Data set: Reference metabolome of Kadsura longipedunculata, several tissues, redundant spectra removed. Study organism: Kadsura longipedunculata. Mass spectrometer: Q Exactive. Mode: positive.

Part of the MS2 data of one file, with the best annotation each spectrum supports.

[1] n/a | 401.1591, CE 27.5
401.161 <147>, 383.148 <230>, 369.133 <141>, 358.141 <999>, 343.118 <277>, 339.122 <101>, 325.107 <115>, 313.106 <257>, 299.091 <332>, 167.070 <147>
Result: The ion is C22H25O7+. Confidence 0.99.
Peaks:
401.161 = C22H25O7+ precursor
383.148 = C22H23O6+ (loss of H2O)
369.133 = C21H21O6+ (loss of CH4O)
358.141 = C20H22O6+•
343.118 = C19H19O6+ (loss of C3H6O)
339.122 = C20H19O5+ (loss of C2H6O2)
325.107 = C19H17O5+ (loss of C3H8O2)
313.106 = C18H17O5+ (loss of C4H8O2)
299.091 = C17H15O5+ (loss of C5H10O2)
167.070 = C9H11O3+

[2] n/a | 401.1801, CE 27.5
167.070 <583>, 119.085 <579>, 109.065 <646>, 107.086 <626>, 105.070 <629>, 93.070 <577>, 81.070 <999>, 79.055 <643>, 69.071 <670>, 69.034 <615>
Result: Likely formula C19H28O9 ([M+H]+, ion C19H29O9+). Confidence 0.92.
Peaks:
167.070 = C9H11O3+
119.085 = C9H11+
109.065 = C7H9O+
107.086 = C8H11+
105.070 = C8H9+
93.070 = C7H9+
81.070 = C6H9+
79.055 = C6H7+
69.071 = C5H9+
69.034 = C4H5O+

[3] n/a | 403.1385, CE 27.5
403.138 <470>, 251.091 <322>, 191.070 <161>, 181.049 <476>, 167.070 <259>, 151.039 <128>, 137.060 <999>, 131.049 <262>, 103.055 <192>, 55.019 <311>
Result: Likely formula C21H22O8 ([M+H]+, ion C21H23O8+). Confidence 0.90.
Peaks:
403.138 = C21H23O8+ precursor
251.091 = C13H15O5+ (loss of C8H8O3)
191.070 = C11H11O3+
181.049 = C9H9O4+
167.070 = C9H11O3+
151.039 = C8H7O3+
137.060 = C8H9O2+
131.049 = C9H7O+
103.055 = C8H7+
55.019 = C3H3O+

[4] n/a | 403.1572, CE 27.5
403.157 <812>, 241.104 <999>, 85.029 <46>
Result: Likely formula C16H28O10 ([M+Na]+, ion C16H28NaO10+). Confidence 0.96.
Peaks:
403.157 = C16H28NaO10+ precursor
241.104 = C10H18NaO5+ (loss of C6H10O5)
85.029 = C4H5O2+

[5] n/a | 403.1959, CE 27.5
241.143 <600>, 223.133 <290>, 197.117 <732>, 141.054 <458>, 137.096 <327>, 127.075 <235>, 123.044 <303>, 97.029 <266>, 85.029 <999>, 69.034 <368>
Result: The ion is C19H31O9+. Confidence 0.99.
Peaks:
241.143 = C13H21O4+ (loss of C6H10O5)
223.133 = C13H19O3+ (loss of C6H12O6)
197.117 = C11H17O3+
141.054 = C7H9O3+
137.096 = C9H13O+
127.075 = C7H11O2+
123.044 = C7H7O2+
97.029 = C5H5O2+
85.029 = C4H5O2+
69.034 = C4H5O+

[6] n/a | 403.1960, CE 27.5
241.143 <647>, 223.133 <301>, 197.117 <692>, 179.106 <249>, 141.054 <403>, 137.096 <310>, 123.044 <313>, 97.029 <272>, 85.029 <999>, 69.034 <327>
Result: The ion is C19H31O9+. Confidence 0.99.
Peaks:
241.143 = C13H21O4+ (loss of C6H10O5)
223.133 = C13H19O3+ (loss of C6H12O6)
197.117 = C11H17O3+
179.106 = C11H15O2+
141.054 = C7H9O3+
137.096 = C9H13O+
123.044 = C7H7O2+
97.029 = C5H5O2+
85.029 = C4H5O2+
69.034 = C4H5O+

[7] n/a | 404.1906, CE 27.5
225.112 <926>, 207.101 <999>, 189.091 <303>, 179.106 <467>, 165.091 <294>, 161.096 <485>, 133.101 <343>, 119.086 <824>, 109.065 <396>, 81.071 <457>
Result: Level 3: related to the [M+NH4]+ ion of Deoxyloganic acid (Not validated), CC1CCC2C(C(=O)O)=COC(OC3OC(CO)C(O)C(O)C3O)C12, with +C2H2 (+26.0157 Da). Ion C18H30NO9+, neutral C18H26O9. The link is tentative.
Peaks:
225.112 = C12H17O4+ (loss of C6H13NO5)
207.101 = C12H15O3+ (loss of C6H15NO6)
189.091 = C12H13O2+
179.106 = C11H15O2+
161.096 = C11H13O+
133.101 = C10H13+
119.086 = C9H11+
109.065 = C7H9O+
81.071 = C6H9+

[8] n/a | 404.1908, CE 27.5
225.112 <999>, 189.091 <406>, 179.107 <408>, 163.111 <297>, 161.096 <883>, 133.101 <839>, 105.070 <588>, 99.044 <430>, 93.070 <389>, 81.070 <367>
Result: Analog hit: Deoxyloganic acid (Not validated) | CC1CCC2C(C(=O)O)=COC(OC3OC(CO)C(O)C(O)C3O)C12 | [M+NH4]+ | delta +26.0157 | +C2H2. Formula C18H26O9, [M+NH4]+. The link is tentative.
Peaks:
225.112 = C12H17O4+ (loss of C6H13NO5)
189.091 = C12H13O2+
179.107 = C11H15O2+
163.111 = C11H15O+
161.096 = C11H13O+
133.101 = C10H13+
105.070 = C8H9+
93.070 = C7H9+
81.070 = C6H9+

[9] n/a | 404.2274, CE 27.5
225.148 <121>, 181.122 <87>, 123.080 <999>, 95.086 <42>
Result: Likely formula C19H30O8 ([M+NH4]+, ion C19H34NO8+). Confidence 0.96.
Chance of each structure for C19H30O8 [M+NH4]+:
CC1=CC(=O)CC(C)(C)C1C1OC1C(C)OC1OC(CO)C(O)C(O)C1O (in silico) (7%)
CC(=O)CCC1=C(C)C(=O)C(OC2OC(CO)C(O)C(O)C2O)CC1(C)C (6%)
something else (87%)
Peaks:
225.148 = C13H21O3+ (loss of C6H13NO5)
181.122 = C11H17O2+
123.080 = C8H11O+
95.086 = C7H11+

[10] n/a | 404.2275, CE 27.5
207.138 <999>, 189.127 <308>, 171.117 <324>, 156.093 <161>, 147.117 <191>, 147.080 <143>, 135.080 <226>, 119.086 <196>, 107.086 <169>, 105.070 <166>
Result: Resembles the [M+NH4]+ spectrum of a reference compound (CC(=O)CCC1=C(C)C(OC2OC(CO)C(O)C(O)C2O)C(O)CC1(C)C, m/z 406.2435); the precursor differs by -H2. Ion C19H34NO8+, neutral C19H30O8. The formula is firmer than the structure.
Peaks:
207.138 = C13H19O2+ (loss of C6H15NO6)
189.127 = C13H17O+
171.117 = C13H15+
156.093 = C12H12+•
147.117 = C11H15+
147.080 = C10H11O+
135.080 = C9H11O+
119.086 = C9H11+
107.086 = C8H11+
105.070 = C8H9+

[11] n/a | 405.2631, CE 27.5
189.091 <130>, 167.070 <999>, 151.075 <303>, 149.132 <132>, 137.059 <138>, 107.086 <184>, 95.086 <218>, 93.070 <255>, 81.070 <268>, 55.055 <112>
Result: Likely formula C24H36O5 ([M+H]+, ion C24H37O5+). Confidence 0.81.
Peaks:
189.091 = C12H13O2+
167.070 = C9H11O3+
151.075 = C9H11O2+
149.132 = C11H17+
137.059 = C8H9O2+
107.086 = C8H11+
95.086 = C7H11+
93.070 = C7H9+
81.070 = C6H9+
55.055 = C4H7+

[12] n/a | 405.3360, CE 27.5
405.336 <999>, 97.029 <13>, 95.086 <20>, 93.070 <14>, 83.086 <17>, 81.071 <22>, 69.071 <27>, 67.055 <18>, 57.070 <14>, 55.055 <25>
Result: The ion is C26H45O3+. Confidence 0.97.
Peaks:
405.336 = C26H45O3+ precursor
97.029 = C5H5O2+
95.086 = C7H11+
93.070 = C7H9+
83.086 = C6H11+
81.071 = C6H9+
69.071 = C5H9+
67.055 = C5H7+
57.070 = C4H9+
55.055 = C4H7+

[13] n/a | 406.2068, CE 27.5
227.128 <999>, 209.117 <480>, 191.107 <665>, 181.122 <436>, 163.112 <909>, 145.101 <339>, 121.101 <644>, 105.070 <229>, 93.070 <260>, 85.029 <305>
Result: Likely formula C18H28O9 ([M+NH4]+, ion C18H32NO9+). Confidence 0.97.
Chance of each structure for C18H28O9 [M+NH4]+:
12:4+3O fatty acyl hexoside, O=C(O)CC1CCC(=O)C1CC=CCCOC1OC(CO)C(O)C(O)C1O (6%)
CC=CC(CC1C(=O)CCC1CC(=O)O)OC1OC(CO)C(O)C(O)C1O (5%)
something else (89%)
Peaks:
227.128 = C12H19O4+ (loss of C6H13NO5)
209.117 = C12H17O3+ (loss of C6H15NO6)
191.107 = C12H15O2+
181.122 = C11H17O2+
163.112 = C11H15O+
145.101 = C11H13+
121.101 = C9H13+
105.070 = C8H9+
93.070 = C7H9+
85.029 = C4H5O2+

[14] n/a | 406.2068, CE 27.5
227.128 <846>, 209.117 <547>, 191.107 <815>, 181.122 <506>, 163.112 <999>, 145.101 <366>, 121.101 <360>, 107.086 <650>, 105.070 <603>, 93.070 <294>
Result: Likely formula C18H28O9 ([M+NH4]+, ion C18H32NO9+). Confidence 0.97.
Chance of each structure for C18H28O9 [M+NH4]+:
12:4+3O fatty acyl hexoside, O=C(O)CC1CCC(=O)C1CC=CCCOC1OC(CO)C(O)C(O)C1O (6%)
CC=CC(CC1C(=O)CCC1CC(=O)O)OC1OC(CO)C(O)C(O)C1O (5%)
something else (89%)
Peaks:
227.128 = C12H19O4+ (loss of C6H13NO5)
209.117 = C12H17O3+ (loss of C6H15NO6)
191.107 = C12H15O2+
181.122 = C11H17O2+
163.112 = C11H15O+
145.101 = C11H13+
121.101 = C9H13+
107.086 = C8H11+
105.070 = C8H9+
93.070 = C7H9+

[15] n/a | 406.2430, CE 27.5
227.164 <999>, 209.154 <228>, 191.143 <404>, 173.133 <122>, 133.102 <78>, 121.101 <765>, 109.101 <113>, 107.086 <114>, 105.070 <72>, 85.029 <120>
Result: Likely formula C19H32O8 ([M+NH4]+, ion C19H36NO8+). Confidence 0.97.
Peaks:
227.164 = C13H23O3+ (loss of C6H13NO5)
209.154 = C13H21O2+ (loss of C6H15NO6)
191.143 = C13H19O+
173.133 = C13H17+
133.102 = C10H13+
121.101 = C9H13+
109.101 = C8H13+
107.086 = C8H11+
105.070 = C8H9+
85.029 = C4H5O2+

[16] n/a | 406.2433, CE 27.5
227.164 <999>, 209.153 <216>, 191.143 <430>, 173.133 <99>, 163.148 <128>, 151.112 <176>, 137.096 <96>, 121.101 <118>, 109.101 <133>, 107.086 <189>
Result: Likely formula C19H32O8 ([M+NH4]+, ion C19H36NO8+). Confidence 0.96.
Peaks:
227.164 = C13H23O3+ (loss of C6H13NO5)
209.153 = C13H21O2+ (loss of C6H15NO6)
191.143 = C13H19O+
173.133 = C13H17+
163.148 = C12H19+
151.112 = C10H15O+
137.096 = C9H13O+
121.101 = C9H13+
109.101 = C8H13+
107.086 = C8H11+

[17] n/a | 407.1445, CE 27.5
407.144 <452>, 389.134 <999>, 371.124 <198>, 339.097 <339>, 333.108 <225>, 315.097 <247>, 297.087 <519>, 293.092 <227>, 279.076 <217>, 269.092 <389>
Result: Likely formula C19H22N2O8 ([M+H]+, ion C19H23N2O8+). Confidence 0.93.
Peaks:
407.144 = C19H23N2O8+ precursor
389.134 = C19H21N2O7+ (loss of H2O)
371.124 = C19H19N2O6+ (loss of 2 H2O)
339.097 = C18H15N2O5+ (loss of CH8O3)
333.108 = C16H17N2O6+ (loss of C3H6O2)
315.097 = C16H15N2O5+ (loss of C3H8O3)
297.087 = C16H13N2O4+ (loss of C3H10O4)
293.092 = C17H13N2O3+ (loss of C2H10O5)
279.076 = C16H11N2O3+ (loss of C3H12O5)
269.092 = C15H13N2O3+ (loss of C4H10O5)

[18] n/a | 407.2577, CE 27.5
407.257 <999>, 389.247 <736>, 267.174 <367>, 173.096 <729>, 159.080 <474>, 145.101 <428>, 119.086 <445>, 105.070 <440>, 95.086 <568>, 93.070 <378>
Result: The ion is C27H35O3+. Confidence 0.90.
Peaks:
407.257 = C27H35O3+ precursor
389.247 = C27H33O2+ (loss of H2O)
267.174 = C19H23O+ (loss of C8H12O2)
173.096 = C12H13O+
159.080 = C11H11O+
145.101 = C11H13+
119.086 = C9H11+
105.070 = C8H9+
95.086 = C7H11+
93.070 = C7H9+

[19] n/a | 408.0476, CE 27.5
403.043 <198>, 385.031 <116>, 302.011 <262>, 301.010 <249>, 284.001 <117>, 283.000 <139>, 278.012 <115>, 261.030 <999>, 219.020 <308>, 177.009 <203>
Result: Unassigned.

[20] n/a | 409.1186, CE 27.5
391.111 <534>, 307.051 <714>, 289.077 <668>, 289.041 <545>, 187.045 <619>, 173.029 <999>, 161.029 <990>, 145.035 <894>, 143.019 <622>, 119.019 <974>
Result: Unassigned.
